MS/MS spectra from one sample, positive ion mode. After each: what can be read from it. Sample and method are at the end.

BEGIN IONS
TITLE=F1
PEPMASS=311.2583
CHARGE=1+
279.2320 100 C18H31O2+ (loss of CH4O)
95.0856 85 C7H11+
153.1274 71 C10H17O+
81.0701 64 C6H9+
109.1012 53 C8H13+
135.1169 46 C10H15+
121.1011 44 C9H13+
83.0857 39 C6H11+
93.0699 37 C7H9+
107.0856 33 C8H11+
END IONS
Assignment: The ion is C19H35O3+. Possibly formed in the source. (p = 1.00). tR 668 s.

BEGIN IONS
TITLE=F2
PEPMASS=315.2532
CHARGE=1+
203.1278 100 C10H19O4+
125.0961 64 C8H13O+
97.1013 39 C7H13+
153.0911 17 C9H13O2+
135.0804 16 C9H11O+
107.0856 16 C8H11+
189.1121 10 C9H17O4+
83.0857 9 C6H11+
157.1224 7 C9H17O2+
185.1171 5 C10H17O3+
END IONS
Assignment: Likely formula C18H34O4 ([M+H]+, ion C18H35O4+). (p = 0.99). tR 669 s.

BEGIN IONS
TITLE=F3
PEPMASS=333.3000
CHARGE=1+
89.0598 100
204.1314 44
203.1278 37
151.0966 33 C6H15O4+
85.1014 19 C6H13+
133.0860 19
125.0961 16 C8H13O+
126.0995 12
97.1013 11 C7H13+
107.0703 5 C4H11O3+
END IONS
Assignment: Likely formula C19H40O4 ([M+H]+, ion C19H41O4+). (p = 0.93). tR 669 s.
Possible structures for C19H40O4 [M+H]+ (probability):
- 2-[2-(2-tridecoxyethoxy)ethoxy]ethanol, CCCCCCCCCCCCCOCCOCCOCCO: 45%
- 2-[2-[2-(2-pentyloctoxy)ethoxy]ethoxy]ethanol, CCCCCCC(CCCCC)COCCOCCOCCO: 4%
- 2-[2-(2-tridecan-6-yloxyethoxy)ethoxy]ethanol, CCCCCCCC(CCCCC)OCCOCCOCCO: 3%
- 2-[2-(2-tridecan-2-yloxyethoxy)ethoxy]ethanol, CCCCCCCCCCCC(C)OCCOCCOCCO: 3%
- none of these: 45%

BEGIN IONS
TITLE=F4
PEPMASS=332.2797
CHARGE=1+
203.1278 100 C10H19O4+
125.0961 33 C8H13O+
97.1013 17 C7H13+
153.0911 11 C9H13O2+
135.0804 9 C9H11O+
189.1122 8 C9H17O4+
107.0856 7 C8H11+
185.1172 6
157.1225 4
83.0857 4
END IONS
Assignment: The ion is C18H38NO4+. (p = 0.99). tR 670 s.

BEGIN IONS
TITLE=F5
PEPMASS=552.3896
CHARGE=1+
89.0598 100
281.1902 98 C20H25O+
197.1325 79 C15H17+
253.1953 62 C19H25+
169.1012 54 C13H13+
183.1168 53 C14H15+
155.0856 51 C12H11+
157.1015 47 C12H13+
143.0857 46 C11H11+
145.1223 44 C8H17O2+
END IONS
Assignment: Likely formula C31H50O7 ([M+NH4]+, ion C31H54NO7+). (p = 0.99). tR 670 s.

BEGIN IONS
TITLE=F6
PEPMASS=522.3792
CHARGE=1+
283.2058 100 C20H27O+
209.1325 60 C16H17+
157.1013 57 C12H13+
227.1431 55 C16H19O+
143.0856 48 C11H11+
145.1012 48 C11H13+
199.1482 47 C15H19+
276.2323 46 C18H30NO+
95.0856 45 C7H11+
265.1952 43 C20H25+
END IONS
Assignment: The ion is C30H52NO6+. (p = 1.00). tR 672 s.

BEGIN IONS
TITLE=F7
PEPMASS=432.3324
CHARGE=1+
243.1956 100 C14H27O3+
143.0703 12 C7H11O3+
109.1013 9 C8H13+
111.0441 8 C6H7O2+
95.0856 8 C7H11+
167.0856 8 C13H11+
197.1535 8 C12H21O2+
383.2796 7 C22H39O5+ (loss of CH7NO)
81.0701 7 C6H9+
161.0812 6 C7H13O4+
END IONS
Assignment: The ion is C23H46NO6+. (p = 0.96). tR 672 s.

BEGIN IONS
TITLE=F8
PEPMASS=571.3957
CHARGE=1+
522.3425 100 C29H48NO7+ (loss of CH7NO)
276.2323 16 C18H30NO+
316.1752 15 C15H26NO6+
314.1597 11 C15H24NO6+
95.0856 10 C7H11+
97.0651 9 C6H9O+
109.1013 5 C8H13+
179.1793 3
207.1746 3
81.0701 3
END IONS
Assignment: Likely formula C30H51NO8 ([M+NH4]+, ion C30H55N2O8+). Likely class: Peptidomimetics. (p = 0.91). tR 673 s.

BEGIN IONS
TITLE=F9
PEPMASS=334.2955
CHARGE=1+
117.0547 100 C5H9O3+
135.0652 72 C5H11O4+
103.0390 50 C4H7O3+
227.2006 43
85.1013 34 C6H13+
199.1694 28
189.1485 14 C10H21O3+
317.2672 13
87.0442 10 C4H7O2+
185.1535 5
END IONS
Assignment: Likely formula C18H36O4 ([M+NH4]+, ion C18H40NO4+). (p = 0.92). tR 674 s.

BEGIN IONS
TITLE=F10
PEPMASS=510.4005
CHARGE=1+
117.0546 100 C5H9O3+
89.0598 37 C4H9O2+
133.0860 19 C6H13O3+
311.1695 13 C13H27O8+
277.1789 9
161.0809 8 C7H13O4+
85.1014 7 C6H13+
111.1169 7 C8H15+
121.1011 6 C9H13+
107.0855 6 C8H11+
END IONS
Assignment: Likely formula C26H52O8 ([M+NH4]+, ion C26H56NO8+). Likely class: Carboxylic acids and derivatives. (p = 0.93). tR 677 s.
Possible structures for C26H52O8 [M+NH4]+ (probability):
- CCCCCCCCCCCCCOCCOCCOCCOCCOCCOCC(=O)OC: 52%
- none of these: 48%

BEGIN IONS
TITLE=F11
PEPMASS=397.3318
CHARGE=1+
265.2164 100 C17H29O2+
139.0754 40 C8H11O2+
283.2273 35 C17H31O3+
109.1013 29 C8H13+
85.1013 26 C6H13+
137.0960 23 C9H13O+
207.1742 21 C14H23O+
115.1119 19 C7H15O+
181.1221 18 C11H17O2+
95.0855 17 C7H11+
END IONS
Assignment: Tentative composition C24H45O4+. (p = 0.72). tR 678 s.

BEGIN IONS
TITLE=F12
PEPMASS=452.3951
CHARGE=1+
219.1745 100 C15H23O+
89.0598 37
133.0860 25
239.1490 22 C10H23O6+
85.1014 4 C6H13+
177.1124 4
151.0965 2
435.3691 2
203.1438 2
111.1169 2
END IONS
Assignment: Likely formula C24H50O6 ([M+NH4]+, ion C24H54NO6+). (p = 0.95). tR 680 s.
Possible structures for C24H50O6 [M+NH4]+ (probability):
- CCCCCCCCCCCCCCOCCOCCOCCOCCOCCO: 29%
- none of these: 71%

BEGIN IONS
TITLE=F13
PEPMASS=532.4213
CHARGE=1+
203.1278 100 C10H19O4+
97.1013 71 C7H13+
497.3840 67 C29H53O6+ (loss of H2O + NH3)
263.2371 58 C18H31O+
125.0961 57 C8H13O+
95.0856 53 C7H11+
81.0701 51 C6H9+
245.2266 50 C18H29+
299.2579 48 C18H35O3+
83.0857 44 C6H11+
END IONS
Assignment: Likely formula C29H54O7 ([M+NH4]+, ion C29H58NO7+). Likely class: Fatty Acyls. (p = 1.00). tR 680 s.

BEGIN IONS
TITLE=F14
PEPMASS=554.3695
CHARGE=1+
522.3424 100 C29H48NO7+ (loss of CH4O)
276.2323 29 C18H30NO+
316.1756 27 C15H26NO6+
95.0856 24 C7H11+
314.1598 17 C15H24NO6+
97.0649 17 C6H9O+
109.1012 11 C8H13+
179.1795 10 C13H23+
207.1744 9 C14H23O+
114.0550 9 C5H8NO2+
END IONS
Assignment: Likely formula C30H51NO8 ([M+H]+, ion C30H52NO8+). Likely class: Peptidomimetics. (p = 0.90). tR 687 s.

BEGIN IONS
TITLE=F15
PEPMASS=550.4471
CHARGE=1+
219.1745 100 C15H23O+
111.1169 64 C8H15+
199.1693 35 C12H23O2+
145.1223 13 C8H17O2+
89.0597 12
109.1012 10 C8H13+
107.0857 10 C8H11+
81.0701 10 C6H9+
135.1165 9 C10H15+
95.0856 9 C7H11+
END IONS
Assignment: Tentative composition C33H60NO5+. (p = 0.82). tR 689 s.

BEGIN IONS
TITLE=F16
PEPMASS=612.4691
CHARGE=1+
117.0546 100 C5H9O3+
89.0598 23 C4H9O2+
161.0814 10 C7H13O4+
612.4697 10 precursor
85.1015 9 C6H13+
133.0856 8 C6H13O3+
111.1169 5 C8H15+
97.1013 4 C7H13+
177.1123 4 C8H17O4+
117.0909 4
END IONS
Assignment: Likely formula C31H62O10 ([M+NH4]+, ion C31H66NO10+). Likely class: Carboxylic acids and derivatives. (p = 0.96). tR 690 s.
Possible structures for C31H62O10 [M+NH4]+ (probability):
- CCCCCCCCCCCCCCOCCOCCOCCOCCOCCOCCOCCOCC(=O)OC (in silico): 20%
- none of these: 80%

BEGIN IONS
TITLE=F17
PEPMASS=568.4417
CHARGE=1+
117.0547 100 C5H9O3+
89.0598 21 C4H9O2+
161.0810 13 C7H13O4+
85.1014 11 C6H13+
568.4425 9 precursor
133.0858 8 C6H13O3+
111.1170 6 C8H15+
301.2155 6 C20H29O2+
355.1980 5
83.0856 4 C6H11+
END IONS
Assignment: Likely formula C29H58O9 ([M+NH4]+, ion C29H62NO9+). Likely class: Carboxylic acids and derivatives. (p = 0.96). tR 692 s.
Possible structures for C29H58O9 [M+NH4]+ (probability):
- CCCCCCCCCCCCCCOCCOCCOCCOCCOCCOCCOCC(=O)OC (in silico): 21%
- none of these: 79%

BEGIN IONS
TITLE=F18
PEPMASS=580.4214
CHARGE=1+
281.1898 100 C20H25O+
197.1327 65 C15H17+
253.1955 49 C19H25+
169.1013 48 C13H13+
157.1013 47 C12H13+
183.1169 47 C14H15+
155.0855 45 C12H11+
225.1281 42 C16H17O+
109.1012 42 C8H13+
105.0699 41 C8H9+
END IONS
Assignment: Likely formula C33H54O7 ([M+NH4]+, ion C33H58NO7+). (p = 0.99). tR 692 s.

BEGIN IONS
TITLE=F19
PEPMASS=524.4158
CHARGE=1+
117.0547 100 C5H9O3+
89.0599 19
161.0811 10 C7H13O4+
85.1013 8 C6H13+
133.0861 7
311.1700 7 C13H27O8+
524.4161 5 precursor
103.0756 3
97.1013 3
111.1171 3
END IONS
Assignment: Likely formula C27H54O8 ([M+NH4]+, ion C27H58NO8+). Likely class: Carboxylic acids and derivatives. (p = 0.97). tR 693 s.
Possible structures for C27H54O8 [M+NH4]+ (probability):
- CCCCCCCCCCCCCCOCCOCCOCCOCCOCCOCC(=O)OC (in silico): 21%
- none of these: 79%

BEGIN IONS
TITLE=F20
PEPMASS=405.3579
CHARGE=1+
89.0597 100
133.0861 42
195.1229 33 C8H19O5+
85.1013 19 C6H13+
177.1124 10
151.0971 8 C6H15O4+
107.0702 7 C4H11O3+
97.1009 7 C7H13+
111.1169 7 C8H15+
250.8832 5
END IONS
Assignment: The ion is C23H49O5+. (p = 1.00). tR 699 s.

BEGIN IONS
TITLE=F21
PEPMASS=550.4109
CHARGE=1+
283.2058 100 C20H27O+
227.1433 53 C16H19O+
157.1013 48 C12H13+
209.1328 47 C16H17+
145.1013 44 C11H13+
199.1484 41 C15H19+
265.1949 40 C20H25+
143.0856 39 C11H11+
81.0702 35 C6H9+
171.1170 34 C13H15+
END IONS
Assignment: Likely formula C32H52O6 ([M+NH4]+, ion C32H56NO6+). (p = 0.99). tR 699 s.

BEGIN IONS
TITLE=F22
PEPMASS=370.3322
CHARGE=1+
135.1168 100 C10H15+
121.1012 24 C9H13+
107.0856 23 C8H11+
83.0857 14 C6H11+
191.1794 13 C14H23+
149.1326 12 C11H17+
163.1329 11 C8H19O3+
93.0700 10 C7H9+
119.0856 8 C9H11+
325.3296 6
END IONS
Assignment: Tentative composition C22H44NO3+. (p = 0.78). tR 701 s.

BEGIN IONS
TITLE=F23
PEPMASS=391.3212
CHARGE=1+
359.2946 100 C24H39O2+ (loss of CH4O)
331.2995 25 C23H39O+ (loss of C2H4O2)
109.1013 16 C8H13+
391.3205 13 precursor
107.0855 9 C8H11+
191.1429 8 C13H19O+
95.0855 7 C7H11+
135.1167 7 C10H15+
93.0699 7 C7H9+
161.1326 7 C12H17+
END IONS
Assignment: The ion is C25H43O3+. (p = 0.96). tR 707 s.

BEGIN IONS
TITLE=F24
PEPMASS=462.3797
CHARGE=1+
111.1169 100 C8H15+
199.1693 28 C12H23O2+
141.1274 20 C9H17O+
123.1169 8 C9H15+
83.0858 6 C6H11+
85.0650 5 C5H9O+
129.1274 3
109.1012 3
81.0701 2
97.1013 2
END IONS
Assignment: Tentative composition C25H52NO6+. (p = 0.71). tR 710 s.

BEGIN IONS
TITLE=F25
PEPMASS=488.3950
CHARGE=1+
235.2059 100 C16H27O+
217.1953 72 C16H25+
95.0856 68 C7H11+
109.1013 53 C8H13+
81.0701 53 C6H9+
253.2163 43 C16H29O2+
123.1168 32 C9H15+
97.1012 28 C7H13+
83.0857 23 C6H11+
111.1170 22 C8H15+
END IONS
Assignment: The ion is C27H54NO6+. (p = 0.98). tR 717 s.

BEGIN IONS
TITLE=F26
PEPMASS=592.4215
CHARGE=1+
281.1901 100 C20H25O+
253.1950 10 C19H25+
299.2014 10 C20H27O2+
213.1278 10 C15H17O+
197.1327 9 C15H17+
89.0599 7
225.1273 7 C16H17O+
341.2122 6
243.1382 6 C16H19O2+
109.1012 6 C8H13+
END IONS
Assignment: The ion is C34H58NO7+. Likely class: Prenol lipids. (p = 1.00). tR 722 s.

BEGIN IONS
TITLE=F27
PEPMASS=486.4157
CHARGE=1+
157.1225 100 C9H17O2+
299.2578 58 C18H35O3+
486.4093 38
81.0702 34 C6H9+
95.0856 30 C7H11+
263.2373 30 C18H31O+
245.2263 26 C18H29+
281.2483 26 C18H33O2+
97.1014 25 C7H13+
139.1118 22 C9H15O+
END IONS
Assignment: Tentative composition C28H56NO5+. (p = 0.88). tR 738 s.

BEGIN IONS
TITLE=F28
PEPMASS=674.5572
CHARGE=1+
309.2426 100 C19H33O3+
277.2162 82 C18H29O2+
295.2271 64 C18H31O3+
113.0961 23 C7H13O+
95.0856 20 C7H11+
165.1273 19 C11H17O+
121.1012 19 C9H13+
217.1436 18 C11H21O4+
327.2530 18 C19H35O4+
139.1118 17 C9H15O+
END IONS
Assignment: The ion is C38H76NO8+. (p = 0.97). tR 739 s.

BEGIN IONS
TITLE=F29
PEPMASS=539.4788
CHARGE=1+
166.1228 100 C10H16NO+
149.0962 75 C10H13O+
167.1069 51 C10H15O2+
486.4307 27 C32H56NO2+ (loss of 2 H2O + NH3)
148.1119 24 C10H14N+
371.1629 22
85.0650 17 C5H9O+
338.3429 17 C22H44NO+
107.0855 15 C8H11+
131.0857 14 C10H11+
END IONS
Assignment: Likely formula C32H59NO4 ([M+NH4]+, ion C32H63N2O4+). (p = 0.91). tR 744 s.

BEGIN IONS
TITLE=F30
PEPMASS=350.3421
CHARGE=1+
350.3416 100 precursor
95.0856 5 C7H11+
81.0701 5 C6H9+
97.1012 4 C7H13+
83.0857 4 C6H11+
321.3147 4 C22H41O+ (loss of CH3N)
109.1014 4 C8H13+
111.1169 2 C8H15+
123.1169 2 C9H15+
135.1167 1 C10H15+
END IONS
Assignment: The ion is C23H44NO+. (p = 0.96). tR 749 s.

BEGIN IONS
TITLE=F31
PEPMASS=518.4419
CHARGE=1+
189.1486 100 C10H21O3+
115.0754 56 C6H11O2+
115.1117 26 C7H15O+
299.2582 14 C18H35O3+
245.2264 12 C18H29+
97.0649 12 C6H9O+
263.2368 11 C18H31O+
97.1011 10 C7H13+
81.0700 9 C6H9+
95.0857 7 C7H11+
END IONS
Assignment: Likely formula C29H56O6 ([M+NH4]+, ion C29H60NO6+). Likely class: Fatty Acyls. (p = 0.97). tR 766 s.

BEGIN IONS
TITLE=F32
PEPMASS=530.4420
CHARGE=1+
299.2582 100 C18H35O3+
263.2369 57 C18H31O+
245.2264 47 C18H29+
81.0701 44 C6H9+
95.0856 39 C7H11+
97.1014 39 C7H13+
281.2473 37 C18H33O2+
109.1014 33 C8H13+
313.2734 32 C19H37O3+
111.1169 31 C8H15+
END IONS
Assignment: Likely formula C30H56O6 ([M+NH4]+, ion C30H60NO6+). (p = 0.91). tR 768 s.

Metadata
Source given for the study: environmental samples
Acquired on: Q Exactive
Preparation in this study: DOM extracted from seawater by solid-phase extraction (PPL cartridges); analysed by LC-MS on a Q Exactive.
Run details: extract: solid-phase extraction (PPL); setting: coral reef; material: coral reef seawater dissolved organic matter; method: Q Exactive LC-MS
Dataset: DOM - Curacao Coral Reef
